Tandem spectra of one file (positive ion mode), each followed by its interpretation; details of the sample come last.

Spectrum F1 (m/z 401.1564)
69.0342, 9 C4H5O+;
81.0342, 5 C5H5O+;
85.0291, 62 C4H5O2+;
87.0083, 11 C3H3O3+;
91.0548, 5 C7H7+;
97.0290, 13 C5H5O2+;
99.0446, 7 C5H7O2+;
105.0187, 47 C3H5O4+;
109.0289, 18 C6H5O2+;
127.0393, 63 C6H7O3+;
136.0759, 100 C8H10NO+;
145.0497, 31 C6H9O4+;
159.0292, 11 C6H7O5+;
189.0397, 4 C7H9O6+;
231.0502, 26 C9H11O7+ (C8H14N2O2 lost);
249.0610, 6 C9H13O8+ (C8H12N2O lost);
366.1180, 4;
384.1293, 34 C17H22NO9+ (NH3 lost)
Interpretation: C17H25N2O9+; most likely C17H21NO9 as [M+NH4]+. No structure assigned. It comes off at 644 s.

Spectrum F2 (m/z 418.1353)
69.0342, 9 C4H5O+;
73.0292, 6 C3H5O2+;
81.0340, 7 C5H5O+;
85.0290, 48 C4H5O2+;
87.0084, 10 C3H3O3+;
97.0290, 69 C5H5O2+;
99.0447, 15 C5H7O2+;
105.0188, 51 C3H5O4+;
109.0287, 16 C6H5O2+;
121.0285, 5 C7H5O2+;
127.0393, 100 C6H7O3+;
145.0497, 72 C6H9O4+;
147.0289, 4;
153.0548, 51 C8H9O3+;
159.0289, 21 C6H7O5+;
213.0395, 4 C9H9O6+;
231.0502, 25 C9H11O7+ (C8H13NO4 lost);
249.0609, 4 C9H13O8+ (C8H11NO3 lost)
Interpretation: C17H24NO11+; most likely C17H20O11 as [M+NH4]+. No structure assigned. It comes off at 632 s.
Structure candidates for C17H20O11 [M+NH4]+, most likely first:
COC(=O)c1ccccc1OC1OC(COC(=O)CC(=O)O)C(O)C(O)C1O (in silico): 11%
other: 89%

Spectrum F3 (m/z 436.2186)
81.0706, 5 C6H9+;
85.0291, 11 C4H5O2+;
93.0705, 22 C7H9+;
95.0862, 13 C7H11+;
97.0291, 9 C5H5O2+;
105.0188, 18;
107.0861, 18 C8H11+;
109.0289, 4 C6H5O2+;
127.0393, 17 C6H7O3+;
135.1171, 100 C10H15+;
137.1329, 7 C10H17+;
145.0498, 11 C6H9O4+;
153.1277, 16 C10H17O+;
159.0288, 3 C6H7O5+;
231.0503, 10 C9H11O7+;
249.0607, 5 C9H13O8+ (C10H21NO2 lost);
365.1595, 4;
383.1704, 5
Interpretation: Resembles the [M+NH4]+ spectrum of 2-[(2E)-4-hydroxy-3,7-dimethylocta-2,6-dienoxy]-6-(hydroxymethyl)oxane-3,4,5-triol (CC(C)=CCC(O)C(C)=CCOC1OC(CO)C(O)C(O)C1O, m/z 350.2173); the precursor differs by +C3H2O3. Formula C19H30O10, [M+NH4]+. Treat the relationship as a lead only. It comes off at 631 s.

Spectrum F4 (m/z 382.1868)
72.0816, 3;
131.0494, 56 C9H7O+;
202.1229, 100 C13H16NO+ (C6H12O6 lost);
220.1335, 72 C13H18NO2+ (C6H10O5 lost)
Interpretation: C19H28NO7+; most likely C19H27NO7 as [M+H]+. No structure assigned. It comes off at 627 s.

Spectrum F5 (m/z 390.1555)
147.0442, 6 C9H7O2+;
205.0499, 11 C11H9O4+ (C9H15NO3 lost);
207.0646, 6 C11H11O4+ (C9H13NO3 lost);
221.0437, 10;
225.0915, 4 C15H13O2+ (C5H11NO5 lost);
253.0892, 9 C19H11N+•;
281.0809, 17 C17H13O4+ (C3H11NO3 lost);
285.1123, 14 C17H17O4+ (C3H7NO3 lost);
295.0963, 6 C18H15O4+ (C2H9NO3 lost);
309.0760, 7 C18H13O5+ (C2H11NO2 lost);
313.1074, 14 C18H17O5+ (C2H7NO2 lost);
323.0917, 22 C19H15O5+ (CH9NO2 lost);
327.1232, 8 C19H19O5+ (CH5NO2 lost);
340.0942, 5 C19H16O6+•;
341.1021, 49 C19H17O6+ (CH7NO lost);
355.1177, 12 C20H19O6+ (H2O + NH3 lost);
373.1286, 29 C20H21O7+ (NH3 lost);
390.1550, 100 C20H24NO7+ precursor
Interpretation: C20H24NO7+; most likely C20H20O7 as [M+NH4]+. No structure assigned. It comes off at 629 s.

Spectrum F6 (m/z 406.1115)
79.0161, 1 C3H4NaO+;
82.0031, 3;
95.0108, 1 C3H4NaO2+;
127.0005, 4 C3H4NaO4+;
141.0524, 13 C5H10NaO3+;
153.0160, 7 C5H6NaO4+;
181.0470, 1 C7H10NaO4+;
182.0191, 6;
185.0425, 3 C6H10NaO5+;
227.0163, 1 C7H8NaO7+ (C10H13NO2 lost);
227.0535, 1 C8H12NaO6+ (C9H9NO3 lost);
243.0477, 11 C8H12NaO7+ (C9H9NO2 lost);
253.0324, 2 C9H10NaO7+ (C8H11NO2 lost);
271.0153, 1;
271.0427, 21 C9H12NaO8+ (C8H9NO lost);
287.0380, 17 C9H12NaO9+ (C8H9N lost);
362.1190, 5;
406.1114, 100 C17H21NNaO9+ precursor
Interpretation: C17H21NNaO9+; most likely C17H21NO9 as [M+Na]+. No structure assigned. This ion alone may not settle the call. It comes off at 645 s.

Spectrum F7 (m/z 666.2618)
85.0290, 51 C4H5O2+;
97.0290, 16 C5H5O2+;
99.0446, 8 C5H7O2+;
103.0395, 62 C4H7O3+;
109.0289, 11 C6H5O2+;
127.0393, 100 C6H7O3+;
145.0497, 90 C6H9O4+;
163.0603, 54 C6H11O5+;
181.0861, 19 C10H13O3+;
187.0606, 8 C8H11O5+;
247.0807, 21;
247.0989, 12 C17H13NO+•;
271.0775, 16;
289.0921, 9 C12H17O8+;
289.1061, 9;
307.1007, 25 C22H13NO+•;
433.1490, 6;
451.1593, 6
Interpretation: Composition C28H44NO17+; not identified further. It comes off at 621 s.

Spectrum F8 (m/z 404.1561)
69.0343, 11 C4H5O+;
81.0342, 7 C5H5O+;
85.0291, 79 C4H5O2+;
87.0083, 14 C3H3O3+;
97.0290, 28 C5H5O2+;
99.0446, 12 C5H7O2+;
105.0188, 75 C3H5O4+;
109.0289, 28 C6H5O2+;
127.0393, 100 C6H7O3+;
145.0498, 56 C6H9O4+;
159.0290, 24 C6H7O5+;
163.0754, 7 C10H11O2+;
213.0397, 6 C9H9O6+ (C8H17NO4 lost);
231.0502, 41 C9H11O7+ (C8H15NO3 lost);
247.0966, 13 C14H15O4+ (C3H11NO6 lost);
249.0607, 15 C9H13O8+ (C8H13NO2 lost);
351.1085, 5 C17H19O8+ (2 H2O + NH3 lost);
404.1559, 23 C17H26NO10+ precursor
Interpretation: C17H26NO10+; most likely C17H22O10 as [M+NH4]+. No structure assigned. It comes off at 632 s.
Structure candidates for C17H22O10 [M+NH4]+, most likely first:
O=C(O)CC(=O)OCC1OC(OCCc2ccc(O)cc2)C(O)C(O)C1O: 15%
O=C(O)CC(=O)OCC1OC(Oc2ccc(CCO)cc2)C(O)C(O)C1O (in silico): 5%
other: 80%

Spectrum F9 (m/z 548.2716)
85.0291, 45 C4H5O2+;
95.0499, 6 C6H7O+;
97.0651, 6 C6H9O+;
103.0395, 25 C4H7O3+;
107.0861, 51 C8H11+;
123.1172, 12 C9H15+;
127.0392, 33 C6H7O3+;
131.0858, 31 C10H11+;
145.0497, 43 C6H9O4+;
147.1175, 6 C11H15+;
149.0962, 10 C10H13O+;
163.0603, 69 C6H11O5+;
165.1279, 4 C11H17O+;
189.1277, 28 C13H17O+;
207.1382, 100 C13H19O2+;
271.0812, 10 C12H15O7+;
289.0922, 9 C12H17O8+;
307.1025, 53 C12H19O9+
Interpretation: C25H42NO12+; most likely C25H38O12 as [M+NH4]+. No structure assigned. It comes off at 638 s.
Structure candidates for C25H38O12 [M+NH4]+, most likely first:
CC1=CC(=O)CC(C)(C)C1(O)C=CC(C)OC1OC(COC(=O)CC(C)(O)CC(=O)O)C(O)C(O)C1O: 15%
CC(=O)C=C=C1C(C)(C)CC(O)CC1(C)OC1OC(COC(=O)CC(C)(O)CC(=O)O)C(O)C(O)C1O (in silico): 6%
other: 79%

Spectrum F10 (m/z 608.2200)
69.0343, 5 C4H5O+;
85.0291, 39 C4H5O2+;
87.0083, 7 C3H3O3+;
97.0290, 21 C5H5O2+;
99.0446, 7 C5H7O2+;
105.0188, 33 C3H5O4+;
109.0289, 15 C6H5O2+;
127.0393, 57 C6H7O3+;
145.0498, 33 C6H9O4+;
149.0600, 6 C9H9O2+;
153.0549, 6 C8H9O3+;
159.0291, 14 C6H7O5+;
181.0862, 100 C10H13O3+;
189.0396, 5 C7H9O6+;
205.0862, 26 C12H13O3+;
231.0502, 19 C9H11O7+;
247.0967, 13 C14H15O4+;
289.1074, 9 C16H17O5+
Interpretation: C25H38NO16+; most likely C25H34O16 as [M+NH4]+. No structure assigned. It comes off at 635 s.

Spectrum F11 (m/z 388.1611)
85.0291, 9 C4H5O2+;
97.0290, 6 C5H5O2+;
105.0188, 24 C3H5O4+;
105.0704, 100 C8H9+;
127.0393, 15 C6H7O3+;
145.0498, 11 C6H9O4+;
231.0502, 14 C9H11O7+ (C8H15NO2 lost);
249.0608, 10 C9H13O8+ (C8H13NO lost)
Interpretation: C17H26NO9+; most likely C17H22O9 as [M+NH4]+. No structure assigned. It comes off at 632 s.
Structure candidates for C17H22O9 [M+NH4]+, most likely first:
CC(OC1OC(COC(=O)CC(=O)O)C(O)C(O)C1O)c1ccccc1 (in silico): 19%
O=C(O)CC(=O)OCC1OC(OCCc2ccccc2)C(O)C(O)C1O (in silico): 3%
other: 78%

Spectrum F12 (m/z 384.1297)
69.0343, 14 C4H5O+;
73.0291, 3;
81.0342, 8 C5H5O+;
85.0291, 80 C4H5O2+;
87.0083, 16 C3H3O3+;
91.0548, 5 C7H7+;
97.0290, 18 C5H5O2+;
99.0447, 12 C5H7O2+;
105.0188, 44 C3H5O4+;
109.0289, 25 C6H5O2+;
127.0393, 72 C6H7O3+;
136.0760, 100 C8H10NO+;
145.0498, 31 C6H9O4+;
147.0290, 4;
159.0291, 15 C6H7O5+;
189.0397, 4;
231.0502, 21 C9H11O7+ (C8H11NO2 lost);
384.1298, 5 C17H22NO9+ precursor
Interpretation: Composition C17H22NO9+; not identified further. It comes off at 643 s.

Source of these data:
Organism or sample type: Piper sarmentosum
Instrument: Q Exactive
Material: stem
Project: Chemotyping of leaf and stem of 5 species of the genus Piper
